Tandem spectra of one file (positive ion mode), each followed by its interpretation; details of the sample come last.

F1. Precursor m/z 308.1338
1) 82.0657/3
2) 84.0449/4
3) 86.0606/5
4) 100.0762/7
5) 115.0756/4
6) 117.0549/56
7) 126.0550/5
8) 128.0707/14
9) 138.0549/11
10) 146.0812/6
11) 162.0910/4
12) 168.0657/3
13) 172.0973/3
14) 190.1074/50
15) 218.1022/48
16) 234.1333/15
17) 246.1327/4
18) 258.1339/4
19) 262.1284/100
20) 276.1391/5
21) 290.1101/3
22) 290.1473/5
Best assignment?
The ion is C12H22NO8+. Class: Carboxylic acids and derivatives. Confidence 0.99. Elutes at 2.3 min.
Fragment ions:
- 86.0606 C4H8NO+
- 100.0762 C5H10NO+
- 117.0549 C5H9O3+
- 126.0550 C6H8NO2+
- 128.0707 C6H10NO2+
- 138.0549 C7H8NO2+
- 146.0812 C6H12NO3+
- 190.1074 C8H16NO4+
- 218.1022 C9H16NO5+
- 234.1333 C10H20NO5+
- 262.1284 C11H20NO6+

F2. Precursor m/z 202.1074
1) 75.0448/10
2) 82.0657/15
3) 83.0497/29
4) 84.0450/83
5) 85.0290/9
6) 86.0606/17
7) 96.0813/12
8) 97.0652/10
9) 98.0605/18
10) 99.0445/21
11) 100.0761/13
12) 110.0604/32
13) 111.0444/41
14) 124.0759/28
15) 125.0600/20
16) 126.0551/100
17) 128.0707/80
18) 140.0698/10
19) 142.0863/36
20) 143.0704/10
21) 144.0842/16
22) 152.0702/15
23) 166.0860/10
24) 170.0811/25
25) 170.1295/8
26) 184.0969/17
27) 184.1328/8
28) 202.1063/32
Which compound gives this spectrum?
The ion is C9H16NO4+. Confidence 1.00. Elutes at 2.4 min.
Fragment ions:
- 75.0448 C3H7O2+
- 82.0657 C5H8N+
- 83.0497 C5H7O+
- 84.0450 C4H6NO+
- 85.0290 C4H5O2+
- 86.0606 C4H8NO+
- 96.0813 C6H10N+
- 97.0652 C6H9O+
- 98.0605 C5H8NO+
- 99.0445 C5H7O2+
- 100.0761 C5H10NO+
- 110.0604 C6H8NO+
- 111.0444 C6H7O2+
- 124.0759 C7H10NO+
- 125.0600 C7H9O2+
- 126.0551 C6H8NO2+
- 128.0707 C6H10NO2+
- 142.0863 C7H12NO2+
- 143.0704 C7H11O3+
- 152.0702 C8H10NO2+
- 166.0860 C9H12NO2+
- 170.0811 C8H12NO3+
- 184.0969 C9H14NO3+
- 202.1063 C9H16NO4+ (precursor)

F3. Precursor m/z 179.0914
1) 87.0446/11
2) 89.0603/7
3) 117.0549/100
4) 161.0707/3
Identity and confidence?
C7H15O5+; most likely C7H14O5 as [M+H]+. No structure assigned. Confidence 1.00. Elutes at 2.3 min.
Fragment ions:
- 87.0446 C4H7O2+
- 89.0603 C4H9O2+
- 117.0549 C5H9O3+
Chance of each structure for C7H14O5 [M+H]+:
- 2-(2-hydroxyethoxy)ethyl 2-methoxyacetate, COCC(=O)OCCOCCO 17%
- something else 83%

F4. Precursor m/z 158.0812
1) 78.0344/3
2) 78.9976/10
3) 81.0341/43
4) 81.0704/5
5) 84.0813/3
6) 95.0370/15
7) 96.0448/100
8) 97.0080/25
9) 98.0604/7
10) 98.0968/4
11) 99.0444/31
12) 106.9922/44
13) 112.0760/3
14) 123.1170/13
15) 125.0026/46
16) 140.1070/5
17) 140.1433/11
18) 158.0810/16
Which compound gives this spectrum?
The ion is C7H12NO3+. Confidence 0.99. Elutes at 2.4 min.
Fragment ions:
- 81.0341 C5H5O+
- 81.0704 C6H9+
- 95.0370 C5H5NO+•
- 96.0448 C5H6NO+
- 98.0604 C5H8NO+
- 99.0444 C5H7O2+
- 158.0810 C7H12NO3+ (precursor)

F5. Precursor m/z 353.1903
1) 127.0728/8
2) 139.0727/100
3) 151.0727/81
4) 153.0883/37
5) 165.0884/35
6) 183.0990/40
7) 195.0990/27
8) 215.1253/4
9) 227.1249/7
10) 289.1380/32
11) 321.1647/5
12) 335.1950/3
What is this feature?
Not annotated. Elutes at 2.4 min.

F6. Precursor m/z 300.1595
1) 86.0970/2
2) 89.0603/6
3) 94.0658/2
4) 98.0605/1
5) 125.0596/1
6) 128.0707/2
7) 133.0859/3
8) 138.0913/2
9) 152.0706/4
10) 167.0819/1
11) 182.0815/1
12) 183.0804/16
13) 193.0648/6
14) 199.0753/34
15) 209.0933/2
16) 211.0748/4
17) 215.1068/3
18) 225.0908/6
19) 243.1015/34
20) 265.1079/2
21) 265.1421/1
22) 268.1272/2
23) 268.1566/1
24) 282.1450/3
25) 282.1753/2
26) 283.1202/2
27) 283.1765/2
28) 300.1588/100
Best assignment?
C18H22NO3+; most likely C18H21NO3 as [M+H]+. No structure assigned. Confidence 0.81. Elutes at 2.5 min.
Fragment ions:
- 86.0970 C5H12N+
- 94.0658 C6H8N+
- 98.0605 C5H8NO+
- 125.0596 C7H9O2+
- 128.0707 C6H10NO2+
- 138.0913 C8H12NO+
- 152.0706 C8H10NO2+
- 182.0815 C9H12NO3+
- 183.0804 C13H11O+
- 199.0753 C13H11O2+
- 211.0748 C14H11O2+
- 215.1068 C14H15O2+
- 225.0908 C15H13O2+
- 243.1015 C15H15O3+
- 300.1588 C18H22NO3+ (precursor)
Chance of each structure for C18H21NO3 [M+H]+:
- Codeine, COc1ccc2c3c1OC1C(O)C=CC4C(C2)N(C)CCC341 21%
- COC1=CCC2C3Cc4ccc(O)c5c4C2(CCN3C)C1O5 6%
- Pseudocodeine, COc1ccc2c3c1OC1C=CC(O)C4C(C2)N(C)CCC314 5%
- something else 68%

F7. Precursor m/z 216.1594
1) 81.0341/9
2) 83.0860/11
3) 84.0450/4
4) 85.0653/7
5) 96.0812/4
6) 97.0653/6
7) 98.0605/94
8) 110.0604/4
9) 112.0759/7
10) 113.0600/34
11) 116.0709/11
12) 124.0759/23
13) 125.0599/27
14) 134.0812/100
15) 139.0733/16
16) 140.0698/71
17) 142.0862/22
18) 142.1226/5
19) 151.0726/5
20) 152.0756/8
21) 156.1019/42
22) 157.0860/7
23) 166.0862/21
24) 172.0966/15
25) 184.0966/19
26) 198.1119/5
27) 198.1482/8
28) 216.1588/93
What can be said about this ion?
C11H22NO3+; most likely C11H21NO3 as [M+H]+. No structure assigned. Confidence 0.98. Elutes at 2.5 min.
Fragment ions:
- 81.0341 C5H5O+
- 83.0860 C6H11+
- 84.0450 C4H6NO+
- 85.0653 C5H9O+
- 96.0812 C6H10N+
- 97.0653 C6H9O+
- 98.0605 C5H8NO+
- 110.0604 C6H8NO+
- 112.0759 C6H10NO+
- 113.0600 C6H9O2+
- 116.0709 C5H10NO2+
- 134.0812 C5H12NO3+
- 142.0862 C7H12NO2+
- 142.1226 C8H16NO+
- 156.1019 C8H14NO2+
- 157.0860 C8H13O3+
- 172.0966 C8H14NO3+
- 198.1482 C11H20NO2+
- 216.1588 C11H22NO3+ (precursor)

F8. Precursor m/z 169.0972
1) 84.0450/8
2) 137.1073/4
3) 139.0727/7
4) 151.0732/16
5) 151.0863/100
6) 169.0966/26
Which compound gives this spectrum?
The ion is C8H13N2O2+. Confidence 0.96. Elutes at 2.4 min.
Fragment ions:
- 84.0450 C4H6NO+
- 151.0863 C8H11N2O+
- 169.0966 C8H13N2O2+ (precursor)
Chance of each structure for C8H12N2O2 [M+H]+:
- N-cyclopropyl-5-oxopyrrolidine-2-carboxamide, O=C1CCC(C(=O)NC2CC2)N1 20%
- 4-(pyrrol-1-ylamino)butanoic acid, O=C(O)CCCNn1cccc1 4%
- something else 76%

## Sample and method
Source given for the study: environmental samples
Instrument: Q Exactive
Study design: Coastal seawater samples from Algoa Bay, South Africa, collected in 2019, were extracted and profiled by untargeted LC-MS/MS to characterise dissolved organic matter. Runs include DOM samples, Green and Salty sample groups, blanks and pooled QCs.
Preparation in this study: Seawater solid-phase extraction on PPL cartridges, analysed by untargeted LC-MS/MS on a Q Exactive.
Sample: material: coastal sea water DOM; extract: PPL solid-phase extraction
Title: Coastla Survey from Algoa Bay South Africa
